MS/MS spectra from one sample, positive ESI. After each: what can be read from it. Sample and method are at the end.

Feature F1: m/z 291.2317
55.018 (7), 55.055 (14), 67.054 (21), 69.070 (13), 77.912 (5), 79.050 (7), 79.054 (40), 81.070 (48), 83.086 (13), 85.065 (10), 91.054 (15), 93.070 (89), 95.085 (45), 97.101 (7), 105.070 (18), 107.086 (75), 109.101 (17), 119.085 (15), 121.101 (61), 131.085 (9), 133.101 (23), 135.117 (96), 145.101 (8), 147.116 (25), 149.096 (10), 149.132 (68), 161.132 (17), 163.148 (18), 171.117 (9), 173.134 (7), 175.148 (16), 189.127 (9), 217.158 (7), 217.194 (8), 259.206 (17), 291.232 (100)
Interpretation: The ion is C19H31O2+. Class: Fatty Acyls. (p = 1.00). RT = 508 s.
Peaks:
- 291.232 C19H31O2+ precursor
- 259.206 C18H27O+ loss of CH4O
- 217.194 C16H25+ loss of C3H6O2
- 189.127 C13H17O+
- 175.148 C13H19+
- 163.148 C12H19+
- 161.132 C12H17+
- 149.132 C11H17+
- 149.096 C10H13O+
- 145.101 C11H13+
- 131.085 C10H11+
- 119.085 C9H11+
- 109.101 C8H13+
- 107.086 C8H11+
- 105.070 C8H9+
- 97.101 C7H13+
- 95.085 C7H11+
- 93.070 C7H9+
- 91.054 C7H7+
- 85.065 C5H9O+
- 83.086 C6H11+
- 81.070 C6H9+
- 79.054 C6H7+
- 69.070 C5H9+
- 67.054 C5H7+
- 55.055 C4H7+
- 55.018 C3H3O+

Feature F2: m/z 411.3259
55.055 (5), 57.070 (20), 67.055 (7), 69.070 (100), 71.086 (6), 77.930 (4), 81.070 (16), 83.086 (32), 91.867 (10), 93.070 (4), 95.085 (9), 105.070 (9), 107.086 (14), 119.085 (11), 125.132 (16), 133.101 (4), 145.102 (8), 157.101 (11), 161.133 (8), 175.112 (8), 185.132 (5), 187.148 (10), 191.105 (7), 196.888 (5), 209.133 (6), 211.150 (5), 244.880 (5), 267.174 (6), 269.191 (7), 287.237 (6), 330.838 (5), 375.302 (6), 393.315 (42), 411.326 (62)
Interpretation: The ion is C28H43O2+. Class: Steroids and steroid derivatives. (p = 1.00). RT = 510 s.
Peaks:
- 411.326 C28H43O2+ precursor
- 393.315 C28H41O+ loss of H2O
- 287.237 C20H31O+
- 269.191 C19H25O+
- 267.174 C19H23O+
- 209.133 C16H17+
- 187.148 C14H19+
- 185.132 C14H17+
- 175.112 C12H15O+
- 161.133 C12H17+
- 157.101 C12H13+
- 145.102 C11H13+
- 125.132 C9H17+
- 119.085 C9H11+
- 107.086 C8H11+
- 105.070 C8H9+
- 95.085 C7H11+
- 93.070 C7H9+
- 83.086 C6H11+
- 81.070 C6H9+
- 71.086 C5H11+
- 69.070 C5H9+
- 67.055 C5H7+
- 57.070 C4H9+
- 55.055 C4H7+

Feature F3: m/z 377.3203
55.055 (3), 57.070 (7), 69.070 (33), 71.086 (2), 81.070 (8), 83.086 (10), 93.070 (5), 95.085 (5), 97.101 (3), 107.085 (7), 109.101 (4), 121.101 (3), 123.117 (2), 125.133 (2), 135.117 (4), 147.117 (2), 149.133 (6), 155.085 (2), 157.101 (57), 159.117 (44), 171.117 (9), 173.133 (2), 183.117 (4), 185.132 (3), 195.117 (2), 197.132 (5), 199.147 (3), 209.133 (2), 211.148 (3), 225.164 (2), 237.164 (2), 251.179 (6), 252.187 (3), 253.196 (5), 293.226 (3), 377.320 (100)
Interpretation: The ion is C28H41+. (p = 0.99). RT = 519 s.
Chance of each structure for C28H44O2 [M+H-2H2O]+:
- CC1=C(C=CC2=CCCC3(C)C2CCC3C(C)C=CC(C)C(C)C)CC(O)CC1O, p=0.06
- CC(C)C(C)C=CC(C)C1CCC2C3=C(CCC21C)C1(C)CCC(O)CC1(O)C=C3 (in silico), p=0.05
- not listed, p=0.89
Peaks:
- 377.320 C28H41+ precursor
- 293.226 C22H29+ loss of C6H12
- 253.196 C19H25+
- 251.179 C19H23+
- 237.164 C18H21+
- 211.148 C16H19+
- 199.147 C15H19+
- 197.132 C15H17+
- 185.132 C14H17+
- 183.117 C14H15+
- 171.117 C13H15+
- 159.117 C12H15+
- 157.101 C12H13+
- 155.085 C12H11+
- 149.133 C11H17+
- 123.117 C9H15+
- 109.101 C8H13+
- 107.085 C8H11+
- 97.101 C7H13+
- 95.085 C7H11+
- 93.070 C7H9+
- 83.086 C6H11+
- 81.070 C6H9+
- 69.070 C5H9+
- 57.070 C4H9+
- 55.055 C4H7+

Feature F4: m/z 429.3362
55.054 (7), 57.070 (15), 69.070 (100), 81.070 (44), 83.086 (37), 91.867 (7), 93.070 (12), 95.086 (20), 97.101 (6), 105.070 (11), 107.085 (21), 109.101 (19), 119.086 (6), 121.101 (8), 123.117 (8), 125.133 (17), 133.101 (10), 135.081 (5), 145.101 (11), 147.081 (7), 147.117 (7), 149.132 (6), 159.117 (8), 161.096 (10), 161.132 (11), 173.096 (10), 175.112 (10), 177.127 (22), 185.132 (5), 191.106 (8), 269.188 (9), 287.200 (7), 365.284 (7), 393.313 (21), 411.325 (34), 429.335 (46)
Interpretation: Formula C28H44O3, ion [M+H]+. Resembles Ergosterol peroxide (CC(C)C(C)C=CC(C)C1CCC2C1(C)CCC1C23C=CC2(CC(O)CCC12C)OO3) but not peak for peak; possibly an isomer. RT = 526 s.
Peaks:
- 429.335 C28H45O3+ precursor
- 411.325 C28H43O2+ loss of H2O
- 287.200 C19H27O2+
- 175.112 C12H15O+
- 161.132 C12H17+
- 161.096 C11H13O+
- 159.117 C12H15+
- 149.132 C11H17+
- 145.101 C11H13+
- 125.133 C9H17+
- 123.117 C9H15+
- 119.086 C9H11+
- 109.101 C8H13+
- 107.085 C8H11+
- 105.070 C8H9+
- 97.101 C7H13+
- 95.086 C7H11+
- 93.070 C7H9+
- 83.086 C6H11+
- 81.070 C6H9+
- 69.070 C5H9+
- 57.070 C4H9+
- 55.054 C4H7+

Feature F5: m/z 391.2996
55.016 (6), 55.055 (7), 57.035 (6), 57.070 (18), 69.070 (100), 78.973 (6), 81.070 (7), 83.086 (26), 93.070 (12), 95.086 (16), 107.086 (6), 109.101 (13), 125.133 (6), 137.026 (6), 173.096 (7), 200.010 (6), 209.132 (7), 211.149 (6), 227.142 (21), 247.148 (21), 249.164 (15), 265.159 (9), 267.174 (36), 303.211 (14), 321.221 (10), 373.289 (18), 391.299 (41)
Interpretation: The ion is C28H39O+. (p = 0.97). RT = 534 s.
Peaks:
- 391.299 C28H39O+ precursor
- 373.289 C28H37+ loss of H2O
- 321.221 C23H29O+ loss of C5H10
- 303.211 C23H27+ loss of C5H12O
- 267.174 C19H23O+
- 265.159 C19H21O+
- 249.164 C19H21+
- 247.148 C19H19+
- 211.149 C16H19+
- 209.132 C16H17+
- 173.096 C12H13O+
- 125.133 C9H17+
- 109.101 C8H13+
- 107.086 C8H11+
- 95.086 C7H11+
- 93.070 C7H9+
- 83.086 C6H11+
- 81.070 C6H9+
- 69.070 C5H9+
- 57.070 C4H9+
- 55.055 C4H7+

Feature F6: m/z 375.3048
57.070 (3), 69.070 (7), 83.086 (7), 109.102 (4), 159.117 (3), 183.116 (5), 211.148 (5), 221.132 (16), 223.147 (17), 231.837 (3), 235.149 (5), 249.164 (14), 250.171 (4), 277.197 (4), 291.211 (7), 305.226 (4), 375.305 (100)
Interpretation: The ion is C28H39+. (p = 1.00). RT = 542 s.
Peaks:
- 375.305 C28H39+ precursor
- 305.226 C23H29+ loss of C5H10
- 291.211 C22H27+ loss of C6H12
- 250.171 C19H22+•
- 249.164 C19H21+
- 223.147 C17H19+
- 221.132 C17H17+
- 211.148 C16H19+
- 183.116 C14H15+
- 159.117 C12H15+
- 109.102 C8H13+
- 83.086 C6H11+
- 69.070 C5H9+
- 57.070 C4H9+

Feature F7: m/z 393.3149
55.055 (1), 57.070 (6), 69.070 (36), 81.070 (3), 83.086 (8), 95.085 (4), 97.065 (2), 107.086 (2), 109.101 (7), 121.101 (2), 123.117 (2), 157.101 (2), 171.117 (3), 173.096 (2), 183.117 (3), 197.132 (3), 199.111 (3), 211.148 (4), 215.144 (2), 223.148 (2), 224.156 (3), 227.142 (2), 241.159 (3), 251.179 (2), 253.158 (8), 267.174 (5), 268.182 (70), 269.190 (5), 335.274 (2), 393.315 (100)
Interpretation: The ion is C28H41O+. (p = 0.95). RT = 581 s.
Peaks:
- 393.315 C28H41O+ precursor
- 269.190 C19H25O+
- 268.182 C19H24O+•
- 267.174 C19H23O+
- 253.158 C18H21O+
- 211.148 C16H19+
- 199.111 C14H15O+
- 109.101 C8H13+
- 95.085 C7H11+
- 83.086 C6H11+
- 81.070 C6H9+
- 69.070 C5H9+
- 57.070 C4H9+

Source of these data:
Source given for the study: environmental samples
Mass spectrometer: Q Exactive
Method: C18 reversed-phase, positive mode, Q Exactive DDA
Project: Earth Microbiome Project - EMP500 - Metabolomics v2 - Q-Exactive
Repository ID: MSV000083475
